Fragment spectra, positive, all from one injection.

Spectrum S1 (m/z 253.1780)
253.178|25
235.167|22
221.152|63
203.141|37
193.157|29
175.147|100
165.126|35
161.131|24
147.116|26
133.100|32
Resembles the [M+H]+ spectrum of Terrecyclic Acid (C=C1C(=O)CC2C3CCC(C(=O)O)C12CC3(C)C, m/z 249.1485); the precursor differs by +H4. So [M+H]+ of C15H24O3. The scaffold is a hypothesis. Elutes at 560 s.
Peak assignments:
- m/z 253.178 C15H25O3+ (precursor)
- m/z 235.167 C15H23O2+ loss of H2O
- m/z 221.152 C14H21O2+ loss of CH4O
- m/z 203.141 C14H19O+ loss of CH6O2
- m/z 193.157 C13H21O+ loss of C2H4O2
- m/z 175.147 C13H19+ loss of C2H6O3
- m/z 165.126 C11H17O+ loss of C4H8O2
- m/z 161.131 C12H17+ loss of C3H8O3
- m/z 147.116 C11H15+
- m/z 133.100 C10H13+

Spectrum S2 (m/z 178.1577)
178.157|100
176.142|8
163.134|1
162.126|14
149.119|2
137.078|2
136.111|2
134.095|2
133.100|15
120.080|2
Likely formula C12H19N ([M+H]+, ion C12H20N+). Likely class: Benzene and substituted derivatives. Estimated probability 0.98. Elutes at 550 s.
Peak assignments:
- m/z 178.157 C12H20N+ (precursor)
- m/z 162.126 C11H16N+ loss of CH4
- m/z 149.119 C10H15N+•
- m/z 136.111 C9H14N+ loss of C3H6
- m/z 134.095 C9H12N+ loss of C3H8
- m/z 133.100 C10H13+ loss of C2H7N
- m/z 120.080 C8H10N+ loss of C4H10
Structure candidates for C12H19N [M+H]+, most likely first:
- 2,6-Diisopropylaniline, CC(C)c1cccc(C(C)C)c1N 0.31
- other 0.69

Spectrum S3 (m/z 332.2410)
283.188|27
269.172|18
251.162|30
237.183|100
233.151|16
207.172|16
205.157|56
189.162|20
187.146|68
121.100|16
Composition C17H34NO5+; not identified further. Estimated probability 1.00. Elutes at 547 s.
Peak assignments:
- m/z 283.188 C16H27O4+ loss of CH7NO
- m/z 269.172 C15H25O4+ loss of C2H9NO
- m/z 251.162 C15H23O3+ loss of C2H11NO2
- m/z 237.183 C15H25O2+ loss of C2H9NO3
- m/z 233.151 C15H21O2+ loss of C2H13NO3
- m/z 207.172 C14H23O+
- m/z 205.157 C14H21O+
- m/z 189.162 C14H21+
- m/z 187.146 C14H19+
- m/z 121.100 C9H13+

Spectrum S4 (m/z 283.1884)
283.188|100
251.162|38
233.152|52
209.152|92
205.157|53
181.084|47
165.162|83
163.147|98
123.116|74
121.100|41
Likely formula C16H26O4 ([M+H]+, ion C16H27O4+). Estimated probability 0.84. Elutes at 557 s.
Peak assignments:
- m/z 283.188 C16H27O4+ (precursor)
- m/z 251.162 C15H23O3+ loss of CH4O
- m/z 233.152 C15H21O2+ loss of CH6O2
- m/z 209.152 C13H21O2+ loss of C3H6O2
- m/z 205.157 C14H21O+ loss of C2H6O3
- m/z 181.084 C10H13O3+
- m/z 165.162 C12H21+
- m/z 163.147 C12H19+
- m/z 123.116 C9H15+
- m/z 121.100 C9H13+

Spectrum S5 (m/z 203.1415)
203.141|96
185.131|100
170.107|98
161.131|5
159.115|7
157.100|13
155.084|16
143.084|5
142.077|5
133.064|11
Composition C14H19O+; not identified further. Estimated probability 1.00. Elutes at 548 s.
Peak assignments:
- m/z 203.141 C14H19O+ (precursor)
- m/z 185.131 C14H17+ loss of H2O
- m/z 170.107 C13H14+•
- m/z 161.131 C12H17+ loss of C2H2O
- m/z 159.115 C12H15+ loss of C2H4O
- m/z 157.100 C12H13+ loss of C2H6O
- m/z 155.084 C12H11+ loss of C2H8O
- m/z 143.084 C11H11+ loss of C3H8O
- m/z 133.064 C9H9O+ loss of C5H10

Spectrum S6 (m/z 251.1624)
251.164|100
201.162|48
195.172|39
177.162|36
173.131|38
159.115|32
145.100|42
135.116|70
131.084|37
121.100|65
No annotation. Elutes at 566 s.

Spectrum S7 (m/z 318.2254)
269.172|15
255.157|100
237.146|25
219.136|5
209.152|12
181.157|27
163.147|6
Likely formula C16H28O5 ([M+NH4]+, ion C16H32NO5+). Estimated probability 0.93. Elutes at 544 s.
Peak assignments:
- m/z 269.172 C15H25O4+ loss of CH7NO
- m/z 255.157 C14H23O4+ loss of C2H9NO
- m/z 237.146 C14H21O3+ loss of C2H11NO2
- m/z 219.136 C14H19O2+ loss of C2H13NO3
- m/z 209.152 C13H21O2+
- m/z 181.157 C12H21O+
- m/z 163.147 C12H19+
Structure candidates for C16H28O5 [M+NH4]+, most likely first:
- dimethyl 3-oxotetradecanedioate, COC(=O)CCCCCCCCCCC(=O)CC(=O)OC 0.33
- other 0.67

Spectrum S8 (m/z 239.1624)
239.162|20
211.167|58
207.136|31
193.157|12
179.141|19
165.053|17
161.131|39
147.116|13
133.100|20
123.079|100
Composition C14H23O3+; not identified further. Estimated probability 0.99. Elutes at 553 s.
Peak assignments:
- m/z 239.162 C14H23O3+ (precursor)
- m/z 211.167 C13H23O2+ loss of CO
- m/z 207.136 C13H19O2+ loss of CH4O
- m/z 193.157 C13H21O+ loss of CH2O2
- m/z 179.141 C12H19O+ loss of C2H4O2
- m/z 161.131 C12H17+ loss of C2H6O3
- m/z 147.116 C11H15+ loss of C3H8O3
- m/z 133.100 C10H13+
- m/z 123.079 C8H11O+

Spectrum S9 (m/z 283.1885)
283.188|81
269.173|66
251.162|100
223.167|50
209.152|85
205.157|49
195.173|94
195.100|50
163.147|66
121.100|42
Likely formula C16H26O4 ([M+H]+, ion C16H27O4+). Estimated probability 0.95. Elutes at 563 s.
Peak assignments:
- m/z 283.188 C16H27O4+ (precursor)
- m/z 269.173 C15H25O4+ loss of CH2
- m/z 251.162 C15H23O3+ loss of CH4O
- m/z 223.167 C14H23O2+ loss of C2H4O2
- m/z 209.152 C13H21O2+ loss of C3H6O2
- m/z 205.157 C14H21O+ loss of C2H6O3
- m/z 195.173 C13H23O+ loss of C3H4O3
- m/z 195.100 C11H15O3+ loss of C5H12O
- m/z 163.147 C12H19+
- m/z 121.100 C9H13+
Structure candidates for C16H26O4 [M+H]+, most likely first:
- C=C1C(=O)OC(CCCCCCCCC)C1C(=O)OC 0.21
- other 0.79

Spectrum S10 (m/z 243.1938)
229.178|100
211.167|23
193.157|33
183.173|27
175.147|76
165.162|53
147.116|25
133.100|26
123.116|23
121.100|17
Likely formula C14H26O3 ([M+H]+, ion C14H27O3+). Estimated probability 0.92. Elutes at 566 s.
Peak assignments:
- m/z 229.178 C13H25O3+ loss of CH2
- m/z 211.167 C13H23O2+ loss of CH4O
- m/z 193.157 C13H21O+ loss of CH6O2
- m/z 183.173 C12H23O+ loss of C2H4O2
- m/z 175.147 C13H19+ loss of CH8O3
- m/z 165.162 C12H21+ loss of C2H6O3
- m/z 147.116 C11H15+ loss of C3H12O3
- m/z 133.100 C10H13+
- m/z 123.116 C9H15+
- m/z 121.100 C9H13+

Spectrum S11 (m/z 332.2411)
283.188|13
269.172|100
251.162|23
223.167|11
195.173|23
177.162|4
Composition C17H34NO5+; not identified further. Estimated probability 1.00. Elutes at 565 s.
Peak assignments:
- m/z 283.188 C16H27O4+ loss of CH7NO
- m/z 269.172 C15H25O4+ loss of C2H9NO
- m/z 251.162 C15H23O3+ loss of C2H11NO2
- m/z 223.167 C14H23O2+
- m/z 195.173 C13H23O+
- m/z 177.162 C13H21+

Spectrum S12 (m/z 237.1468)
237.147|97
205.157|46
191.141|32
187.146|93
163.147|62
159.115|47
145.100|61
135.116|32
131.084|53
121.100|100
Composition C14H21O3+; not identified further. Possibly formed in the source. Estimated probability 1.00. Elutes at 545 s.
Peak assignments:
- m/z 237.147 C14H21O3+ (precursor)
- m/z 191.141 C13H19O+ loss of CH2O2
- m/z 163.147 C12H19+ loss of C2H2O3
- m/z 159.115 C12H15+ loss of C2H6O3
- m/z 145.100 C11H13+ loss of C3H8O3
- m/z 135.116 C10H15+
- m/z 131.084 C10H11+
- m/z 121.100 C9H13+

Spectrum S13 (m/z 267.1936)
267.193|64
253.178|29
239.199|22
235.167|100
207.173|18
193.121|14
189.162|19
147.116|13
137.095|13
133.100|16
Composition C16H27O3+; not identified further. Estimated probability 1.00. Elutes at 548 s.
Peak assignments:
- m/z 267.193 C16H27O3+ (precursor)
- m/z 253.178 C15H25O3+ loss of CH2
- m/z 239.199 C15H27O2+ loss of CO
- m/z 235.167 C15H23O2+ loss of CH4O
- m/z 207.173 C14H23O+ loss of C2H4O2
- m/z 193.121 C12H17O2+ loss of C4H10O
- m/z 189.162 C14H21+ loss of C2H6O3
- m/z 147.116 C11H15+
- m/z 137.095 C9H13O+
- m/z 133.100 C10H13+

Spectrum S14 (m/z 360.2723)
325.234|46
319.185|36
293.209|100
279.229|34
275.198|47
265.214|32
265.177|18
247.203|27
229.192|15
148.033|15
Likely formula C19H34O5 ([M+NH4]+, ion C19H38NO5+). Estimated probability 0.98. Elutes at 547 s.
Peak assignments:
- m/z 325.234 C19H33O4+ loss of H2O + NH3
- m/z 293.209 C18H29O3+ loss of CH9NO2
- m/z 279.229 C18H31O2+ loss of CH7NO3
- m/z 275.198 C18H27O2+ loss of CH11NO3
- m/z 265.214 C17H29O2+ loss of C2H9NO3
- m/z 265.177 C16H25O3+ loss of C3H13NO2
- m/z 247.203 C17H27O+
- m/z 229.192 C17H25+

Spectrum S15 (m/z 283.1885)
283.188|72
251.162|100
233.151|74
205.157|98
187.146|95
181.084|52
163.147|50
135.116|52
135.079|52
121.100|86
Composition C16H27O4+; not identified further. Estimated probability 0.99. Elutes at 546 s.
Peak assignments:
- m/z 283.188 C16H27O4+ (precursor)
- m/z 251.162 C15H23O3+ loss of CH4O
- m/z 233.151 C15H21O2+ loss of CH6O2
- m/z 205.157 C14H21O+ loss of C2H6O3
- m/z 187.146 C14H19+ loss of C2H8O4
- m/z 181.084 C10H13O3+
- m/z 163.147 C12H19+
- m/z 135.116 C10H15+
- m/z 135.079 C9H11O+
- m/z 121.100 C9H13+

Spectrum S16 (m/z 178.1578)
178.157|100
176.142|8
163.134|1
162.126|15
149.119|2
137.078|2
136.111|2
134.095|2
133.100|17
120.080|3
Likely formula C12H19N ([M+H]+, ion C12H20N+). Likely class: Benzene and substituted derivatives. Estimated probability 0.98. Elutes at 561 s.
Peak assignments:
- m/z 178.157 C12H20N+ (precursor)
- m/z 162.126 C11H16N+ loss of CH4
- m/z 149.119 C10H15N+•
- m/z 136.111 C9H14N+ loss of C3H6
- m/z 134.095 C9H12N+ loss of C3H8
- m/z 133.100 C10H13+ loss of C2H7N
- m/z 120.080 C8H10N+ loss of C4H10
Structure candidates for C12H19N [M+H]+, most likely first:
- 2,6-Diisopropylaniline, CC(C)c1cccc(C(C)C)c1N 0.31
- other 0.69

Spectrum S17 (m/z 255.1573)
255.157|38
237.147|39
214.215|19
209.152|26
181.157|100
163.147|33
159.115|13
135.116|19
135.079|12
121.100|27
Composition C14H23O4+; not identified further. Estimated probability 1.00. Elutes at 545 s.
Peak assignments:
- m/z 255.157 C14H23O4+ (precursor)
- m/z 237.147 C14H21O3+ loss of H2O
- m/z 209.152 C13H21O2+ loss of CH2O2
- m/z 181.157 C12H21O+ loss of C2H2O3
- m/z 163.147 C12H19+ loss of C2H4O4
- m/z 159.115 C12H15+ loss of C2H8O4
- m/z 135.116 C10H15+
- m/z 135.079 C9H11O+
- m/z 121.100 C9H13+

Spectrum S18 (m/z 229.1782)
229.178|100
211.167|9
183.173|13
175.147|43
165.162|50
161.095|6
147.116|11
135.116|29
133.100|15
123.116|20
Composition C13H25O3+; not identified further. Estimated probability 1.00. Elutes at 559 s.
Peak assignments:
- m/z 229.178 C13H25O3+ (precursor)
- m/z 211.167 C13H23O2+ loss of H2O
- m/z 183.173 C12H23O+ loss of CH2O2
- m/z 175.147 C13H19+ loss of 3 H2O
- m/z 165.162 C12H21+ loss of CH2O2 + H2O
- m/z 147.116 C11H15+ loss of C2H10O3
- m/z 135.116 C10H15+ loss of C3H10O3
- m/z 133.100 C10H13+ loss of C3H12O3
- m/z 123.116 C9H15+

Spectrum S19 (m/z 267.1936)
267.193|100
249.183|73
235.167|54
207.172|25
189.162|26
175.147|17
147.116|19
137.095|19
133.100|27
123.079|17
Composition C16H27O3+; not identified further. Estimated probability 1.00. Elutes at 555 s.
Peak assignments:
- m/z 267.193 C16H27O3+ (precursor)
- m/z 249.183 C16H25O2+ loss of H2O
- m/z 235.167 C15H23O2+ loss of CH4O
- m/z 207.172 C14H23O+ loss of C2H4O2
- m/z 189.162 C14H21+ loss of C2H6O3
- m/z 175.147 C13H19+ loss of C3H8O3
- m/z 147.116 C11H15+
- m/z 137.095 C9H13O+
- m/z 133.100 C10H13+
- m/z 123.079 C8H11O+

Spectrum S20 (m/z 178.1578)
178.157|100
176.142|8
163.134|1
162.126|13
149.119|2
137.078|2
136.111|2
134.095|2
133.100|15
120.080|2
Likely formula C12H19N ([M+H]+, ion C12H20N+). Estimated probability 0.98. Elutes at 556 s.
Peak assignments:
- m/z 178.157 C12H20N+ (precursor)
- m/z 162.126 C11H16N+ loss of CH4
- m/z 149.119 C10H15N+•
- m/z 136.111 C9H14N+ loss of C3H6
- m/z 134.095 C9H12N+ loss of C3H8
- m/z 133.100 C10H13+ loss of C2H7N
- m/z 120.080 C8H10N+ loss of C4H10
Structure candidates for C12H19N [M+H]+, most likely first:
- 2,6-Diisopropylaniline, CC(C)c1cccc(C(C)C)c1N 0.31
- other 0.69

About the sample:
Listed for the study as a whole: Synechococcus, environmental samples
MS platform: Orbitrap Fusion
Preparation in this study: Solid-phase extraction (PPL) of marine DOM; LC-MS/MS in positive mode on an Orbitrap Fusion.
Material: algal extract diluted in marine DOM
Method: positive mode MS2, Orbitrap Fusion
Project: DOM Interlab-LCMS 2021 - lab20
Tags: DOM, Inter-Lab study
